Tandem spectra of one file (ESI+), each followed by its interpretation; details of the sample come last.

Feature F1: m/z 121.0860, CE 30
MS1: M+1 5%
59.0495	100	C3H7O+
89.0598	8	C4H9O2+
Annotation: Ion C5H13O3+, likely [M+H]+ of C5H12O3; structure open. Class: Organooxygen compounds. Confidence 0.99. It comes off at 4.8 min.
Possible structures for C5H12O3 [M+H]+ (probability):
2-(2-Methoxyethoxy)ethanol, COCCOCCO (44%)
other (56%)

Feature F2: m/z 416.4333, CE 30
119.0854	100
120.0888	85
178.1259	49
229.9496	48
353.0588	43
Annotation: Unassigned. It comes off at 4.8 min.

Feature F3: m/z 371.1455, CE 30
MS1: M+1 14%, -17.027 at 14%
146.0602	68	C9H8NO+
174.0552	47	C10H8NO2+
192.0657	100	C10H10NO3+
268.2637	5
271.1166	6
299.1107	18
Annotation: Ion C16H23N2O8+, likely [M+NH4]+ of C16H19NO8; structure open. Confidence 0.99. It comes off at 4.8 min.
Possible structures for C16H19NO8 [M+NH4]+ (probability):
2-oxindole-3-acetyl-glucose, O=C(CC1C(=O)Nc2ccccc21)OC1OC(CO)C(O)C(O)C1O (35%)
O=C(O)Cc1cn(OC2OC(CO)C(O)C(O)C2O)c2ccccc12 (3%)
O=C(O)CC1C(=O)N(C2OC(CO)C(O)C(O)C2O)c2ccccc21 (3%)
other (59%)

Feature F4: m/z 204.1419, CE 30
51.0337	1
51.0363	1
55.0546	3	C4H7+
56.0496	1	C3H6N+
57.0702	2	C4H9+
67.0543	2	C5H7+
69.0701	9	C5H9+
72.0446	1	C3H6NO+
81.0700	7	C6H9+
84.0443	1	C4H6NO+
86.0601	1	C4H8NO+
87.0262	1	C4H7S+
95.0855	6	C7H11+
96.0807	1	C6H10N+
101.0420	2	C5H9S+
114.0553	1
126.0545	1
170.1532	1	C10H20NO+
204.1419	100	C10H22NOS+ precursor
Annotation: Ion formula C10H22NOS+; adduct and structure open. Confidence 0.96. It comes off at 4.9 min.

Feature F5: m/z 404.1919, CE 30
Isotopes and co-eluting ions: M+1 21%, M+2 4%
71.0492	5	C4H7O+
81.0700	12	C6H9+
85.0285	10	C4H5O2+
93.0700	11	C7H9+
97.0286	10	C5H5O2+
99.0441	36	C5H7O2+
105.0700	7	C8H9+
107.0857	9	C8H11+
111.0805	17	C7H11O+
133.1013	40	C10H13+
137.0599	6	C8H9O2+
143.0855	4	C11H11+
145.0500	5	C6H9O4+
145.1010	4
151.1118	5	C10H15O+
161.0961	60	C11H13O+
163.1120	10	C11H15O+
179.1068	40	C11H15O2+
189.0911	30	C12H13O2+
207.1018	21	C12H15O3+
225.1122	100	C12H17O4+
Annotation: Ion C18H30NO9+, likely [M+NH4]+ of C18H26O9; structure open. Confidence 1.00. It comes off at 4.9 min.

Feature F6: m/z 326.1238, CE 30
119.0494	7	C8H7O+
147.0443	10	C9H7O2+
175.0392	43	C10H7O3+
207.0654	100	C11H11O4+
Annotation: Ion formula C15H20NO7+; adduct and structure open. Confidence 1.00. It comes off at 4.9 min.

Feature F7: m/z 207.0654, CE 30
55.0546	7	C4H7+
91.0543	15	C7H7+
95.0856	4
97.1013	15
119.0492	48	C8H7O+
123.0806	4
125.0962	7
147.0441	52	C9H7O2+
157.0400	5
161.0991	6
175.0391	100	C10H7O3+
179.0702	6	C10H11O3+
189.0944	52
207.0654	42	C11H11O4+ precursor
Annotation: [M+H-H2O]+ of C11H12O5: Sinapic acid, COc1cc(C=CC(=O)O)cc(OC)c1O, or an isomer much like it. Class: Cinnamic acids and derivatives. Confidence 0.92. It comes off at 4.9 min.
Possible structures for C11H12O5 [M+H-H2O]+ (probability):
Sinapic acid, COc1cc(C=CC(=O)O)cc(OC)c1O (21%)
other (79%)

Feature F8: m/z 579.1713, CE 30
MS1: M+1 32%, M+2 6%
71.0493	16	C4H7O+
85.0285	18	C4H5O2+
129.0546	5	C6H9O3+
287.0551	100	C15H11O6+
433.1129	12	C21H21O10+
Annotation: Level 2: Kaempferitrin | C27H30O14 | [M+H]+ | CC1OC(Oc2cc(O)c3c(=O)c(OC4OC(C)C(O)C(O)C4O)c(-c4ccc(O)cc4)oc3c2)C(O)C(O)C1O No standard was run, so an isomer is possible. Compound class: Flavonoids. It comes off at 4.9 min.

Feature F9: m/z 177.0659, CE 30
122.0602	6	C7H8NO+
132.0445	9	C8H6NO+
145.0285	6
149.0711	100	C8H9N2O+
150.0551	7	C8H8NO2+
177.0669	24	C9H9N2O2+ precursor
Annotation: Ion C9H9N2O2+, likely [M+H]+ of C9H8N2O2; structure open. Class: Indoles and derivatives. Confidence 0.93. It comes off at 5.0 min.
Possible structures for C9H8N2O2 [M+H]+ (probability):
N-(5-hydroxy-1H-indol-3-yl)formamide, O=CNc1c[nH]c2ccc(O)cc12 (48%)
N-(4-hydroxy-1H-indol-3-yl)formamide, O=CNc1c[nH]c2cccc(O)c12 (4%)
other (48%)

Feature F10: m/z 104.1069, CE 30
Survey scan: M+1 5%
58.0654	3	C3H8N+ dimethyliminium
60.0811	28	C3H10N+ protonated trimethylamine
104.1071	100	C5H14NO+ precursor
Annotation: C5H14NO, seen as [M]+; assigned to Choline, C[N+](C)(C)CCO. Class: Organonitrogen compounds. Confidence 0.93. It comes off at 5.0 min.
Possible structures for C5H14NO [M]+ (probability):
Choline, C[N+](C)(C)CCO (93%)
other (7%)

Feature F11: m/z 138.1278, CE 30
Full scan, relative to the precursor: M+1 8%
55.0546	3	C4H7+
56.0498	2	C3H6N+
58.0655	1	C3H8N+
67.0543	3	C5H7+
69.0700	1	C5H9+
70.0650	1	C4H8N+
72.0809	2	C4H10N+
79.0544	7	C6H7+
81.0700	6	C6H9+
82.0652	8	C5H8N+
83.0729	1
84.0808	1	C5H10N+
93.0700	18	C7H9+
94.0653	1	C6H8N+
95.0854	4	C7H11+
96.0808	7	C6H10N+
97.0889	1
97.1011	1	C7H13+
109.0526	1
109.0885	1
110.0600	1
110.0964	3	C7H12N+
121.1012	6	C9H13+
138.1278	100	C9H16N+ precursor
Annotation: Ion formula C9H16N+; adduct and structure open. Confidence 0.98. It comes off at 5.0 min.

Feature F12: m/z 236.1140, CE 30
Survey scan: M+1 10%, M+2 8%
55.0546	35	C4H7+
56.0498	11	C3H6N+
57.0702	6	C4H9+
58.0655	9	C3H8N+
61.0110	18	C2H5S+
67.0544	20	C5H7+
69.0700	80	C5H9+
70.0653	11	C4H8N+
72.0808	7	C4H10N+
79.0543	38	C6H7+
80.9828	12	CH5S2+
81.0700	25	C6H9+
82.0652	47	C5H8N+
84.0808	9	C5H10N+
87.0265	12	C4H7S+
93.0700	100	C7H9+
95.0856	35	C7H11+
96.0808	54	C6H10N+
97.1010	7	C7H13+
110.0963	9	C7H12N+
114.0374	7	C5H8NS+
121.1013	33	C9H13+
137.1201	8
138.1278	81	C9H16N+
143.0890	8	C8H15S+
155.0889	30	C9H15S+
170.0999	14	C9H16NS+
236.1134	10	C10H22NOS2+ precursor
Annotation: Best ion formula, uncertain: C10H22NOS2+. Confidence 0.58. It comes off at 5.0 min.

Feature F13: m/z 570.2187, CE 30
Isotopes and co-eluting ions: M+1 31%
119.0494	7	C8H7O+
133.0284	9	C8H5O2+
137.0599	42	C8H9O2+
145.0284	5	C9H5O2+
147.0440	13	C9H7O2+
149.0601	12	C9H9O2+
150.0679	6
151.0754	5	C9H11O2+
161.0596	18	C10H9O2+
162.0677	25	C10H10O2+•
163.0759	5	C10H11O2+
165.0544	5	C9H9O3+
175.0397	11	C10H7O3+
177.0549	32	C10H9O3+
179.0701	11	C10H11O3+
193.0495	9	C10H9O4+
201.0548	100	C12H9O3+
219.0654	42	C12H11O4+
231.0661	7	C13H11O4+
265.0863	7	C17H13O3+
293.0787	8
305.0813	7	C19H13O4+
307.0968	11	C19H15O4+
323.0913	15
325.1073	69
337.1068	14
343.1179	27	C19H19O6+
355.1177	26
Annotation: Ion C26H36NO13+, likely [M+NH4]+ of C26H32O13; structure open. Confidence 0.99. It comes off at 5.0 min.
Possible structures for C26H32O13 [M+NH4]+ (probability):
COc1cc(C=CC(=O)O)ccc1OC(CO)C(O)c1ccc(OC2OC(CO)C(O)C(O)C2O)c(OC)c1 (8%)
COc1cc(C(OC2OC(CO)C(O)C(O)C2O)C(CO)Oc2ccc(C=CC(=O)O)cc2OC)ccc1O (in silico) (5%)
other (87%)

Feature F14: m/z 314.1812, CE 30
59.0495	100	C3H7O+
85.0284	5	C4H5O2+
117.0911	46	C6H13O2+
135.1016	55	C6H15O3+
Annotation: Ion C12H28NO8+, likely [M+NH4]+ of C12H24O8; structure open. Class: Organooxygen compounds. Confidence 0.99. It comes off at 5.0 min.

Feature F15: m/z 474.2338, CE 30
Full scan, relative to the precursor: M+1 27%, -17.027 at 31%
107.0858	6	C8H11+
109.0650	4
121.1016	4	C9H13+
133.1013	100	C10H13+
135.0805	5	C9H11O+
137.0963	54	C9H13O+
149.1328	10	C11H17+
163.1487	4	C12H19+
173.1330	8	C13H17+
191.1432	84	C13H19O+
209.1535	16	C13H21O2+
Annotation: Ion C22H36NO10+, likely [M+NH4]+ of C22H32O10; structure open. Class: Fatty Acyls. Confidence 0.99. It comes off at 5.0 min.
Possible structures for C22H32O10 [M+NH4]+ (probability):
CC1=CC(=O)CC(C)(C)C1C=CC(C)OC1OC(COC(=O)CC(=O)O)C(O)C(O)C1O (in silico) (18%)
other (82%)

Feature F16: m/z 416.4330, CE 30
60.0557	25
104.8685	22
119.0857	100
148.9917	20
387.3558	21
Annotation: Unassigned. It comes off at 5.0 min.

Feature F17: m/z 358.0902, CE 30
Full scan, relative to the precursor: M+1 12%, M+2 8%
196.0373	97	C7H11KNO3+
358.0903	100	C13H21KNO8+ precursor
Annotation: Ion C13H21KNO8+, likely [M+K]+ of C13H21NO8; structure open. Class: Carboxylic acids and derivatives. This ion alone may not settle the call. Confidence 0.93. It comes off at 5.1 min.

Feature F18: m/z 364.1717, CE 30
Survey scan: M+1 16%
70.0654	6	C4H8N+
112.0758	28	C6H10NO+
140.0709	9	C7H10NO2+
158.0812	100	C7H12NO3+
364.1716	6	C14H26N3O8+ precursor
Annotation: Formula only (level 4): C14H25N3O8, [M+H]+. It comes off at 5.1 min.

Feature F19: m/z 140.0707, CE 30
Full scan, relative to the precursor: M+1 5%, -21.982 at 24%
70.0653	100	C4H8N+
112.0759	25	C6H10NO+
Annotation: Ion formula C7H10NO2+; adduct and structure open. Class: Carboxylic acids and derivatives. Possibly formed in the source. Confidence 1.00. It comes off at 5.1 min.

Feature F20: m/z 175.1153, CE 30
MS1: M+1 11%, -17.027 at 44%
55.0546	13	C4H7+
69.0700	100	C5H9+
111.1169	10	C8H15+
119.0857	3
133.1012	3
175.1152	12	C9H19OS+ precursor
Annotation: Ion formula C9H19OS+; adduct and structure open. Confidence 1.00. It comes off at 5.1 min.
Possible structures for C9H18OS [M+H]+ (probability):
C=CCCCCCC[S+](C)[O-] (in silico) (19%)
2-methylsulfinylethylcyclohexane, CS(=O)CCC1CCCCC1 (3%)
other (78%)

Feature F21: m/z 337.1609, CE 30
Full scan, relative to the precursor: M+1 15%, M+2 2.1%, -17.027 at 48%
70.0653	9	C4H8N+
112.0758	34	C6H10NO+
116.0708	4
140.0708	9	C7H10NO2+
158.0813	100	C7H12NO3+
214.8295	3
Annotation: Ion C13H25N2O8+, likely [M+NH4]+ of C13H21NO8; structure open. Class: Carboxylic acids and derivatives. Confidence 0.89. It comes off at 5.1 min.
Possible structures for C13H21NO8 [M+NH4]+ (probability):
CC(=O)N1CCCC1C(=O)OC1OC(CO)C(O)C(O)C1O (in silico) (16%)
other (84%)

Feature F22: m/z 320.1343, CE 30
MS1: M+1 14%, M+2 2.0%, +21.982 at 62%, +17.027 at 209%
70.0653	19	C4H8N+
112.0758	57	C6H10NO+
116.0707	8	C5H10NO2+
140.0708	10	C7H10NO2+
158.0813	100	C7H12NO3+
Annotation: Ion formula C13H22NO8+; adduct and structure open. Class: Carboxylic acids and derivatives. Confidence 1.00. It comes off at 5.1 min.

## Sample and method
Source: Arabidopsis thaliana
Acquired on: Thermo Q Exactive HF hybrid Orbitrap
Sample: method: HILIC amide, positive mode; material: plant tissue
Title: Arabidopsis Nit1 knockout metabolomics
Accession: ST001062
